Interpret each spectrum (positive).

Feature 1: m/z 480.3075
308.2942|0.06 C20H38NO+ loss of C3H9O6P
325.2519|0.04 C16H38O4P+ loss of C7H9NO3
339.2890|1.00 C21H39O3+ loss of C2H8NO4P
419.2554|0.05 C21H40O6P+ loss of C2H7NO
462.2970|0.16 C23H45NO6P+ loss of H2O
480.3087|0.23 precursor
-> LPE 18:1, C23H46NO7P, [M+H]+; lysophosphatidylethanolamine by its class-specific fragments. Observed at 6.6 min.

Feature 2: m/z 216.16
85.0653|0.16 C5H9O+ loss of C6H13NO2
86.0969|0.95 C5H12N+ loss of C6H10O3
99.0807|0.09 C6H11O+ loss of C5H11NO2
118.0864|0.50 C5H12NO2+ loss of C6H10O
132.1019|1.00 C6H14NO2+ loss of C5H8O
163.1481|0.13
170.1540|0.16 C10H20NO+ loss of CH2O2
181.1583|0.09
-> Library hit: CCCCC(=O)NC(CC(C)C)C(=O)O; C11H21NO3; [M+H]+. Stereochemistry is not determined. Observed at 4.4 min.

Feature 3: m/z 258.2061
76.0399|1.00 C2H6NO2+ loss of C12H22O
81.0705|0.07 C6H9+ loss of C8H19NO3
83.0862|0.05 C6H11+ loss of C8H17NO3
85.1018|0.10 C6H13+ loss of C8H15NO3
95.0859|0.17 C7H11+ loss of C7H17NO3
109.1014|0.11 C8H13+ loss of C6H15NO3
183.1744|0.24 C12H23O+ loss of C2H5NO2
-> Tentative: N-Lauroylglycine (C14H27NO3, [M+H]+), CCCCCCCCCCCC(=O)NCC(=O)O, or a close isomer. Branching and double-bond position are not determined by this spectrum. (Carboxylic acids and derivatives). Observed at 6.1 min.

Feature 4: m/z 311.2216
81.0704|0.08 C6H9+
95.0859|0.06 C7H11+
109.1013|0.06 C8H13+
121.1016|0.06
125.0962|0.04 C8H13O+ loss of C10H18O3
133.1010|0.07
139.1117|0.04
147.1167|0.04 C11H15+ loss of C7H16O4
153.0908|0.05
163.1119|0.10
167.1068|0.06
195.1376|0.04
247.2052|0.05 C17H27O+ loss of CH2O2 + H2O
251.1620|0.04
257.1895|0.08 C18H25O+ loss of 3 H2O
265.2169|0.07 C17H29O2+ loss of CH2O2
275.2001|0.46 C18H27O2+ loss of 2 H2O
293.2107|1.00 C18H29O3+ loss of H2O
311.2211|0.21 precursor
-> [M+H]+ of C18H30O4. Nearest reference: FA 18:3;O2; the fit is partial. Class: fatty acid. Observed at 5.5 min.

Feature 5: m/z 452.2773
197.1534|0.08 C12H21O2+
280.2632|0.05 C18H34NO+ loss of C3H9O6P
311.2574|1.00 C19H35O3+ loss of C2H8NO4P
391.2237|0.05 C19H36O6P+ loss of C2H7NO
406.1657|0.05
429.1376|0.22
434.2660|0.18 C21H41NO6P+ loss of H2O
446.1505|0.04
447.1532|0.28
452.2740|0.13 precursor
-> Level 3: LPE 16:1 | C21H42NO7P | [M+H]+. The chain is known only by its carbons and double bonds. Observed at 6.1 min.

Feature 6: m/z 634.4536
85.1017|0.17 C6H13+
87.0445|0.20 C4H7O2+
89.0602|1.00 C4H9O2+
121.0650|0.17 C8H9O+
131.0703|0.11 C6H11O3+
133.0859|0.99
147.0804|0.09 C10H11O+
149.0961|0.05 C10H13O+
165.0908|0.18 C10H13O2+
175.0967|0.09 C8H15O4+
177.1119|0.37 C8H17O4+
191.1063|0.05 C12H15O2+
201.1638|0.04
209.1171|0.08 C12H17O3+
211.1327|0.05 C12H19O3+
221.1378|0.09 C10H21O5+
235.1320|0.04
247.2055|0.29 C17H27O+
257.2256|0.14
273.2210|0.06 C19H29O+
283.1752|0.04
291.2313|0.55 C19H31O2+
317.2468|0.10
335.2577|0.16 C21H35O3+
377.2683|0.07
437.2875|0.05
491.2846|0.12 C24H43O10+ loss of C9H21N
497.3092|0.05
557.3281|0.04
617.4253|0.75 C33H61O10+ loss of NH3
634.4556|0.86 precursor
-> C33H60O10, [M+NH4]+: Nonoxynol-9 or an isomer (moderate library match). CCCCCCCCCc1ccc(OCCOCCOCCOCCOCCOCCOCCOCCOCCO)cc1. (Phenol ethers). Observed at 7.1 min.

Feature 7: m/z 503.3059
87.0446|0.08 C4H7O2+
89.0602|1.00 C4H9O2+
131.0703|0.04 C6H11O3+
133.0859|0.93
177.1120|0.33 C8H17O4+
221.1382|0.06 C10H21O5+
503.3056|0.19 precursor
-> Neutral formula C22H46O12 ([M+H]+); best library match undecaethylene glycol, SMILES OCCOCCOCCOCCOCCOCCOCCOCCOCCOCCOCCO. Isomers are not excluded. (Organic oxygen compounds / Organooxygen compounds). Observed at 3.2 min.

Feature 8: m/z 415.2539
87.0447|0.08 C4H7O2+
89.0602|0.99 C4H9O2+
133.0860|1.00
177.1121|0.33 C8H17O4+
221.1381|0.07 C10H21O5+ loss of C8H18O5
415.2547|0.29 precursor
-> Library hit: Nonaethylene glycol; C18H38O10; [M+H]+; OCCOCCOCCOCCOCCOCCOCCOCCOCCO. (Organooxygen compounds). Observed at 4.4 min.

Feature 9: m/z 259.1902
101.0600|0.34 C5H9O2+ loss of C9H18O2
111.0443|0.52 C6H7O2+ loss of C8H20O2
129.0546|1.00 C6H9O3+ loss of C8H18O
147.0650|0.80 C6H11O4+ loss of C8H16
-> [M+H]+, C14H26O4, CCCCOC(=O)CCCCC(=O)OCCCC, dibutyladipate [level 2]. Compound class: Fatty Acyls. Observed at 6.3 min.

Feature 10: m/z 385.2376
95.0862|0.04 C7H11+
133.0860|0.04
145.1017|0.07 C11H13+
147.1173|0.08 C11H15+
159.1170|0.04 C12H15+
187.1484|0.10
195.1170|0.04 C15H15+ loss of C9H18O4
197.1327|0.14 C15H17+ loss of C9H16O4
205.1588|0.04
241.1227|0.12 C16H17O2+ loss of C8H16O2
257.1550|0.09 C17H21O2+ loss of C7H12O2
285.1313|0.05
291.1752|0.05 C21H23O+ loss of C3H10O3
303.2106|0.11 C23H27+ loss of CH6O4
321.2203|0.44 C23H29O+ loss of CH2O2 + H2O
331.2058|0.11 C24H27O+ loss of 3 H2O
339.2315|0.60 C23H31O2+ loss of CH2O2
349.2155|0.55 C24H29O2+ loss of 2 H2O
367.2262|1.00 C24H31O3+ loss of H2O
385.2354|0.52 precursor
-> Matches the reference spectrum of Dehydrocholic acid. Formula C24H34O5, ion [M+H-H2O]+, structure CC(CCC(=O)O)C1CCC2C3C(=O)CC4CC(=O)CCC4(C)C3CC(=O)C12C. Regioisomers cannot be ruled out by MS2. (Steroids and steroid derivatives). Observed at 4.9 min.

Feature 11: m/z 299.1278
107.0494|0.53 C7H7O+ loss of C11H12O3
133.0648|1.00 C9H9O+ loss of C9H10O3
145.0647|0.07 C10H9O+ loss of C8H10O3
149.0599|0.09 C9H9O2+ loss of C9H10O2
161.1325|0.06
179.1437|0.05
235.1125|0.06 C17H15O+ loss of CH2O2 + H2O
245.0953|0.07 C18H13O+ loss of 3 H2O
263.1062|0.35 C18H15O2+ loss of 2 H2O
281.1167|0.35 C18H17O3+ loss of H2O
299.1283|0.15 precursor
-> [M+H]+, C18H18O4, O=C1OCC(Cc2cccc(O)c2)C1Cc1cccc(O)c1, Enterolactone [level 2]. Belongs to Furanoid lignans. Observed at 4.7 min.

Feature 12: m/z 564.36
87.0445|0.07 C4H7O2+
89.0602|0.87 C4H9O2+
131.0703|0.04 C6H11O3+
133.0859|0.90
177.1120|0.38 C8H17O4+
221.1381|0.08 C10H21O5+
283.1744|0.05 C12H27O7+
459.2795|0.05 C20H43O11+ loss of C4H11NO2
503.3057|1.00 C22H47O12+ loss of C2H7NO
-> Formula C24H50O13 ([M+NH4]+), rings plus double bonds: 0. No structure assigned. Observed at 3.2 min.

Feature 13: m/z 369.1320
145.0282|0.06 C9H5O2+
151.0385|0.07 C8H7O3+
151.0750|0.11 C9H11O2+
161.0595|0.18 C10H9O2+
175.0752|0.26 C11H11O2+ loss of C10H10O4
177.0544|1.00 C10H9O3+ loss of C11H12O3
189.1632|0.04
219.0649|0.09 C12H11O4+ loss of C9H10O2
245.0806|0.27 C14H13O4+ loss of C7H8O2
249.1843|0.11
253.0856|0.10 C16H13O3+ loss of C5H8O3
285.1116|0.73 C17H17O4+ loss of C4H4O2
299.1284|0.04 C18H19O4+ loss of C3H2O2
369.1329|0.49 precursor
-> C21H20O6, seen as [M+H]+. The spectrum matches curcumin, c1c(C=CC(=O)CC(=O)C=Cc2ccc(O)c(OC)c2)ccc(O)c1OC (MSI level 2). The spectrum does not separate it from COc1cc(C=CC(=O)C=C(O)C=Cc2ccc(O)c(OC)c2)ccc1O. Compound class: Diarylheptanoids. Observed at 6.0 min.

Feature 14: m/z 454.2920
89.0602|0.07 C4H9O2+
103.0393|0.07 C4H7O3+
199.1692|0.09 C12H23O2+
282.2790|0.05 C18H36NO+ loss of C3H9O6P
297.1535|0.05
313.2733|1.00 C19H37O3+ loss of C2H8NO4P
393.2391|0.07 C19H38O6P+ loss of C2H7NO
436.2817|0.14 C21H43NO6P+ loss of H2O
437.3096|0.06
454.2903|0.12 precursor
-> LPE 16:0, C21H44NO7P, [M+H]+; lysophosphatidylethanolamine by its class-specific fragments. Observed at 6.7 min.

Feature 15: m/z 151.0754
91.0547|0.09 C7H7+ loss of C2H4O2
105.0703|0.10 C8H9+ loss of CH2O2
107.0858|1.00 C8H11+ loss of CO2
109.0650|0.07
133.0648|0.04 C9H9O+ loss of H2O
151.0753|0.12 precursor
-> [M+H]+ of Hydrocinnamic acid (C9H10O2); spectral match. O=C(O)CCc1ccccc1 The spectrum does not separate it from 3,4-Dimethylbenzoic acid (Cc1ccc(C(=O)O)cc1C). Compound class: Phenylpropanoic acids. Observed at 4.7 min.

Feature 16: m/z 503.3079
87.0445|0.17 C4H7O2+
89.0602|1.00 C4H9O2+
133.0860|0.90
177.1121|0.32 C8H17O4+
221.1377|0.10 C10H21O5+
-> Level 2: undecaethylene glycol | C22H46O12 | [M+H]+ | OCCOCCOCCOCCOCCOCCOCCOCCOCCOCCOCCO. Compound class: Organic oxygen compounds > Organooxygen compounds. Observed at 4.8 min.

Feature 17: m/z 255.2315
81.0705|0.38 C6H9+ loss of C10H22O2
83.0497|0.06 C5H7O+ loss of C11H24O
83.0861|0.43 C6H11+ loss of C10H20O2
85.1015|0.23 C6H13+ loss of C10H18O2
93.0704|0.16 C7H9+ loss of C9H22O2
95.0859|0.35 C7H11+ loss of C9H20O2
97.0652|0.20 C6H9O+ loss of C10H22O
97.1015|0.44 C7H13+ loss of C9H18O2
107.0858|0.27 C8H11+ loss of C8H20O2
109.1015|0.27 C8H13+ loss of C8H18O2
111.0806|0.23 C7H11O+ loss of C9H20O
111.1168|0.12 C8H15+ loss of C8H16O2
115.0755|0.06 C6H11O2+ loss of C10H20
121.1014|0.34 C9H13+ loss of C7H18O2
123.1170|0.27 C9H15+ loss of C7H16O2
125.0958|0.23 C8H13O+ loss of C8H18O
125.1322|0.06 C9H17+ loss of C7H14O2
129.0912|0.13 C7H13O2+ loss of C9H18
135.1170|0.58 C10H15+ loss of C6H16O2
137.1326|0.13 C10H17+ loss of C6H14O2
139.1119|0.25 C9H15O+ loss of C7H16O
149.1325|0.48
153.1276|0.19 C10H17O+ loss of C6H14O
157.1224|0.04 C9H17O2+ loss of C7H14
163.1486|0.31
167.1429|0.23 C11H19O+ loss of C5H12O
171.1390|0.05 C10H19O2+ loss of C6H12
177.1638|0.13 C13H21+ loss of C3H10O2
181.1581|0.14 C12H21O+ loss of C4H10O
185.1528|0.04 C11H21O2+ loss of C5H10
195.1382|0.04
195.1739|0.12 C13H23O+ loss of C3H8O
195.2112|0.05 C14H27+ loss of C2H4O2
219.2104|1.00 C16H27+ loss of 2 H2O
237.2211|0.63 C16H29O+ loss of H2O
255.2325|0.15 precursor
-> [M+H-H2O]+ of 16-hydroxypalmitic acid (C16H32O3); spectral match. O=C(O)CCCCCCCCCCCCCCCO In shorthand, FA 16:0;O. Chain isomers are possible. Class: Lipids and lipid-like molecules > Fatty Acyls. Observed at 6.4 min.

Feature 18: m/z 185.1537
79.0548|0.05
81.0704|0.18 C6H9+ loss of C5H12O2
83.0860|0.44 C6H11+ loss of C5H10O2
85.0653|0.04
93.0703|0.22 C7H9+ loss of C4H12O2
95.0860|0.14 C7H11+ loss of C4H10O2
97.0652|0.20 C6H9O+ loss of C5H12O
97.1016|0.10
107.0858|0.28 C8H11+ loss of C3H10O2
109.1015|0.15 C8H13+ loss of C3H8O2
111.0807|0.19 C7H11O+ loss of C4H10O
115.0758|0.05
117.9796|0.05
121.1013|0.23 C9H13+ loss of C2H8O2
123.1168|0.06 C9H15+ loss of C2H6O2
125.0962|0.10 C8H13O+ loss of C3H8O
125.1324|0.07
149.1324|1.00 C11H17+ loss of 2 H2O
167.1428|0.51 C11H19O+ loss of H2O
185.1537|0.06 precursor
-> C11H20O2, seen as [M+H]+. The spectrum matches delta-Undecalactone, CCCCCCC1CCCC(=O)O1 (MSI level 2). The isomer gamma-Undecalactone (CCCCCCCC1CCC(=O)O1) fits about as well. (Lactones). Observed at 4.8 min.

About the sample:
Sample origin: Homo sapiens
Acquired on: Q Exactive
Study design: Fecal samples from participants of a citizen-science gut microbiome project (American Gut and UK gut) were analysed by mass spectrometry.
This injection: material: feces; method: Q Exactive
Dataset: AMG SeedGrant
